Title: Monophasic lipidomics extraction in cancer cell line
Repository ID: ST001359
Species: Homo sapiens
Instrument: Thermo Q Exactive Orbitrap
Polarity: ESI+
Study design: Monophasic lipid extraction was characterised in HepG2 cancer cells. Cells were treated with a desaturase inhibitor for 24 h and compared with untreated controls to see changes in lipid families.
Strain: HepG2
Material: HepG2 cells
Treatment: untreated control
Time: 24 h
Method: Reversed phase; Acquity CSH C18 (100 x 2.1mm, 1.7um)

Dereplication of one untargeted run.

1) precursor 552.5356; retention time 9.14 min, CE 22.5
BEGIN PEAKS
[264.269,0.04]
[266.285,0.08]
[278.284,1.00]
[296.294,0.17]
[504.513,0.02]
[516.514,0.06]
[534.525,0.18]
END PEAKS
Likely formula C35H69NO3 ([M+H]+, ion C35H70NO3+). Likely class: Sphingolipids. Estimated probability 0.97.
Annotated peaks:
- 264.269: C18H34N+
- 266.285: C18H36N+
- 278.284: C19H36N+
- 296.294: C19H38NO+
- 516.514: C35H66NO+
- 534.525: C35H68NO2+

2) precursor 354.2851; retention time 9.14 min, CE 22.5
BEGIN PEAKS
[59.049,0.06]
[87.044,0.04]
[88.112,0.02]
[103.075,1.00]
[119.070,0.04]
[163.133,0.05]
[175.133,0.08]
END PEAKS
Likely formula C17H36O6 ([M+NH4]+, ion C17H40NO6+). Likely class: Organooxygen compounds. Estimated probability 0.93.
Candidates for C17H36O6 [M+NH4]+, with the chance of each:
- CCCCOCCOCCOCOCCOCCOCCCC: 0.24
- none of these: 0.76
Annotated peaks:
- 59.049: C3H7O+
- 87.044: C4H7O2+
- 103.075: C5H11O2+
- 119.070: C5H11O3+
- 163.133: C8H19O3+
- 175.133: C9H19O3+

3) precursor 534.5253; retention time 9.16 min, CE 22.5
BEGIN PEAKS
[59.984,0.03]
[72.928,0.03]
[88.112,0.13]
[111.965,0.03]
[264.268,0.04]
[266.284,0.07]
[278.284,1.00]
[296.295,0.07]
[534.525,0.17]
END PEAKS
[M+H-H2O]+ of Cer 35:1;O2, C35H69NO3. Estimated probability 0.99.
Annotated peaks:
- 88.112: C5H14N+
- 264.268: C18H34N+
- 266.284: C18H36N+
- 278.284: C19H36N+
- 296.295: C19H38NO+
- 534.525: precursor

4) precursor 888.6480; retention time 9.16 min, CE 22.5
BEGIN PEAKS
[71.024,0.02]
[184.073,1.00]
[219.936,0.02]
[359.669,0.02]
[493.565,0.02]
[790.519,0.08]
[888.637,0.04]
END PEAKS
Level 3: PC 44:7 | C52H90NO8P | [M+H]+. Sum composition; the individual chains are not resolved.
Annotated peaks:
- 184.073: C5H15NO4P+

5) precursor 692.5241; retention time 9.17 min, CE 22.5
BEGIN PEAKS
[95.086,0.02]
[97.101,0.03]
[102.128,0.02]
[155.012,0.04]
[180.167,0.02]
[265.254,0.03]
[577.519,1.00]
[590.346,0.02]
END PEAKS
Ion formula C37H75NO8P+; adduct and structure open. Likely class: Glycerophospholipids. Estimated probability 0.96.

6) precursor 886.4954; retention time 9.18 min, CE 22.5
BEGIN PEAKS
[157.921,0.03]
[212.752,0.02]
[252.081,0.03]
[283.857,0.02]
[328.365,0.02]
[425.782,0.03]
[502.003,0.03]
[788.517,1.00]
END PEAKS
Unknown.

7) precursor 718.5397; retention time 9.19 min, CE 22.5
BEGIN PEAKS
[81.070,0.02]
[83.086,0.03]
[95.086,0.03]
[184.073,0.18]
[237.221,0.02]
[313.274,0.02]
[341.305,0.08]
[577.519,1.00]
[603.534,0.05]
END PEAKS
Ion formula C39H77NO8P+; adduct and structure open. Likely class: Glycerophospholipids. Estimated probability 1.00.
Annotated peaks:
- 184.073: C5H15NO4P+
- 341.305: C21H41O3+
- 577.519: C37H69O4+

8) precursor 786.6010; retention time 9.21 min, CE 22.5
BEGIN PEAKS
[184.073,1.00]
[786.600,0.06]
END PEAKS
Ion formula C44H85NO8P+; adduct and structure open. Likely class: Glycerophospholipids. Estimated probability 1.00.
Annotated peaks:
- 184.073: C5H15NO4P+
- 786.600: precursor

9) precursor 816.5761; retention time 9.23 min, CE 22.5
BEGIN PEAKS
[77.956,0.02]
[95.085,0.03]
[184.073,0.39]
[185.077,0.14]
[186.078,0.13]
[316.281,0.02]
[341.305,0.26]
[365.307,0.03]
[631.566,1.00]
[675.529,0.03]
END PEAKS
[M+H]+ of PS 38:2, C44H82NO10P (rule-based lipid annotation). Only the total of carbons and double bonds is known.
Annotated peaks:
- 341.305: C21H41O3+
- 631.566: C41H75O4+

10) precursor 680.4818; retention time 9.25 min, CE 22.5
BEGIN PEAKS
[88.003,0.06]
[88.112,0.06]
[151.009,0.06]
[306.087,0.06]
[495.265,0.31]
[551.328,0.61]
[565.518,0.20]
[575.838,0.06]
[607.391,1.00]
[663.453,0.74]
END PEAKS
Ion formula C42H67NO4P+; adduct and structure open. Likely class: Organic phosphoric acids and derivatives. Estimated probability 0.91.
Annotated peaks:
- 306.087: C15H17NO4P+
- 495.265: C30H40O4P+
- 551.328: C34H48O4P+
- 565.518: C39H67NO+•
- 607.391: C38H56O4P+
- 663.453: C42H64O4P+

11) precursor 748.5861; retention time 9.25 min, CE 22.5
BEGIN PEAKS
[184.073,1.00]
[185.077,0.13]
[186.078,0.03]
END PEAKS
Likely formula C41H82NO8P ([M+H]+, ion C41H83NO8P+). Likely class: Glycerophospholipids. Estimated probability 0.97.
Annotated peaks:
- 184.073: C5H15NO4P+

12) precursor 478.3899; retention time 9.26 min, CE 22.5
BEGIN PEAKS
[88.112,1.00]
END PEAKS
Ion formula C29H52NO4+; adduct and structure open. Estimated probability 0.97.
Annotated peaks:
- 88.112: C5H14N+

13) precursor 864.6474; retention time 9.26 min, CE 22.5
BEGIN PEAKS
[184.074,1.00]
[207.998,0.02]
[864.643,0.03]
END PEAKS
Lipid: PC 42:5 (C50H90NO8P, [M+H]+). Sum composition; the individual chains are not resolved.
Annotated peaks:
- 184.074: C5H15NO4P+
- 864.643: precursor

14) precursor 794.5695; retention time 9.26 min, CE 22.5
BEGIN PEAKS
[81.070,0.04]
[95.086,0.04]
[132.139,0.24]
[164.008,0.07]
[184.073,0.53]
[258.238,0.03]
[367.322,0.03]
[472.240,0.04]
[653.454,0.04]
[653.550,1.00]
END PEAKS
Ion formula C45H81NO8P+; adduct and structure open. Likely class: Glycerophospholipids. Estimated probability 0.98.
Annotated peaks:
- 81.070: C6H9+
- 132.139: C7H18NO+
- 184.073: C5H15NO4P+
- 653.550: C43H73O4+

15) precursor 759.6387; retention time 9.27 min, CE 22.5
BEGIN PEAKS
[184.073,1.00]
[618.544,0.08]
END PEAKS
[M+H]+ of SM 38:1;O2, C43H87N2O6P. Estimated probability 1.00.
Annotated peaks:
- 184.073: C5H15NO4P+

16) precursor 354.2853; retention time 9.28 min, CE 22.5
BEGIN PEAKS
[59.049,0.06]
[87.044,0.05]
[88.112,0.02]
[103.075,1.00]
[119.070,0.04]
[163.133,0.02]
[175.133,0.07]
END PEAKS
Likely formula C17H36O6 ([M+NH4]+, ion C17H40NO6+). Likely class: Organooxygen compounds. Estimated probability 0.93.
Candidates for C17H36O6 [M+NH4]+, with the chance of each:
- CCCCOCCOCCOCOCCOCCOCCCC: 0.24
- none of these: 0.76
Annotated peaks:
- 59.049: C3H7O+
- 87.044: C4H7O2+
- 103.075: C5H11O2+
- 175.133: C9H19O3+

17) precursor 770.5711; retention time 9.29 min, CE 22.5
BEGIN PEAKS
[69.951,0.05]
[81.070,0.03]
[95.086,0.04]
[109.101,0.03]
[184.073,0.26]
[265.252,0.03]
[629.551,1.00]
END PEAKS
Ion formula C43H81NO8P+; adduct and structure open. Likely class: Glycerophospholipids. Estimated probability 1.00.
Annotated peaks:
- 184.073: C5H15NO4P+
- 629.551: C41H73O4+

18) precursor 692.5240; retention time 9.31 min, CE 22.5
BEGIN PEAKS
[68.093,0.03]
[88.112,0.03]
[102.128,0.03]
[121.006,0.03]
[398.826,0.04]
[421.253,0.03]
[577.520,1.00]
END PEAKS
Ion formula C37H75NO8P+; adduct and structure open. Likely class: Glycerophospholipids. Estimated probability 0.96.

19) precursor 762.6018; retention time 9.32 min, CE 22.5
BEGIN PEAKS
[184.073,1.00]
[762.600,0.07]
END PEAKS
Likely formula C42H84NO8P ([M+H]+, ion C42H85NO8P+). Likely class: Glycerophospholipids. Estimated probability 1.00.
Annotated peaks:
- 184.073: C5H15NO4P+
- 762.600: precursor

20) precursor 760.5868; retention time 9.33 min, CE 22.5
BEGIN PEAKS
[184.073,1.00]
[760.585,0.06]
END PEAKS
Likely formula C42H82NO8P ([M+H]+, ion C42H83NO8P+). Likely class: Glycerophospholipids. Estimated probability 0.92.
Annotated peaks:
- 184.073: C5H15NO4P+
- 760.585: precursor

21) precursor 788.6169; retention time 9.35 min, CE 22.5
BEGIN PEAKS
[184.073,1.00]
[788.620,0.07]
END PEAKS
Likely formula C44H86NO8P ([M+H]+, ion C44H87NO8P+). Likely class: Glycerophospholipids. Estimated probability 0.99.
Annotated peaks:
- 184.073: C5H15NO4P+
- 788.620: precursor

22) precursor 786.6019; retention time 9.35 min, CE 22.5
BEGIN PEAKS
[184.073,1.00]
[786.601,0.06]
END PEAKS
Ion formula C44H85NO8P+; adduct and structure open. Likely class: Glycerophospholipids. Estimated probability 1.00.
Annotated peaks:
- 184.073: C5H15NO4P+
- 786.601: precursor

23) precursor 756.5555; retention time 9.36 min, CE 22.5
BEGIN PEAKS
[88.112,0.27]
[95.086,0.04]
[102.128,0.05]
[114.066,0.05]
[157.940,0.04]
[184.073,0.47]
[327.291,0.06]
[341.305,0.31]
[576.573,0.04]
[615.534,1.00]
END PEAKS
Ion formula C42H79NO8P+; adduct and structure open. Likely class: Glycerophospholipids. Estimated probability 1.00.
Annotated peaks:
- 88.112: C5H14N+
- 102.128: C6H16N+
- 184.073: C5H15NO4P+
- 327.291: C20H39O3+
- 341.305: C21H41O3+
- 576.573: C38H74NO2+
- 615.534: C40H71O4+

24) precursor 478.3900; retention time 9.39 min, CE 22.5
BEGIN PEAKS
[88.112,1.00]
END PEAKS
Ion formula C29H52NO4+; adduct and structure open. Estimated probability 0.97.
Annotated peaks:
- 88.112: C5H14N+

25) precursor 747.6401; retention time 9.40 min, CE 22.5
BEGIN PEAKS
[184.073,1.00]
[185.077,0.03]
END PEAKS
Likely formula C42H87N2O6P ([M+H]+, ion C42H88N2O6P+). Likely class: Sphingolipids. Estimated probability 1.00.
Annotated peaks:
- 184.073: C5H15NO4P+

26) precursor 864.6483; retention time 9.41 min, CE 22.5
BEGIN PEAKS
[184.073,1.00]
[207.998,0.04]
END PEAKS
Fragments are those of a phosphatidylcholine. Mass fits PC 42:5, C50H90NO8P, as [M+H]+.
Annotated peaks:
- 184.073: C5H15NO4P+

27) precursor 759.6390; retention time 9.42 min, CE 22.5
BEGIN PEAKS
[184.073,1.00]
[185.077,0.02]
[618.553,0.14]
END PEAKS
Fragments are those of a sphingomyelin. Mass fits SM 38:1;O2, C43H87N2O6P, as [M+H]+.
Annotated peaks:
- 184.073: C5H15NO4P+

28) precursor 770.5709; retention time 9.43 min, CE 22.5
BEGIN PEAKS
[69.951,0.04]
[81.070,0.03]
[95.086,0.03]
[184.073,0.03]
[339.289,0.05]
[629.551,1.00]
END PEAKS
PE 38:3, C43H80NO8P, [M+H]+; phosphatidylethanolamine by its class-specific fragments.
Annotated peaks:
- 339.289: C21H39O3+
- 629.551: C41H73O4+

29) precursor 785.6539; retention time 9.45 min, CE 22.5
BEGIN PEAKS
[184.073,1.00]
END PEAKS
Likely formula C45H89N2O6P ([M+H]+, ion C45H90N2O6P+). Likely class: Sphingolipids. Estimated probability 0.96.
Annotated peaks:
- 184.073: C5H15NO4P+

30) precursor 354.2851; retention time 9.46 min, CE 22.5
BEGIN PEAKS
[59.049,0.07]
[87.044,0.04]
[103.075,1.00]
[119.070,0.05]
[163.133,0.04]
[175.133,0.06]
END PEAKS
Likely formula C17H36O6 ([M+NH4]+, ion C17H40NO6+). Likely class: Organooxygen compounds. Estimated probability 0.93.
Candidates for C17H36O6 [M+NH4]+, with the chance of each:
- CCCCOCCOCCOCOCCOCCOCCCC: 0.24
- none of these: 0.76
Annotated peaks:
- 59.049: C3H7O+
- 103.075: C5H11O2+
- 119.070: C5H11O3+
- 175.133: C9H19O3+
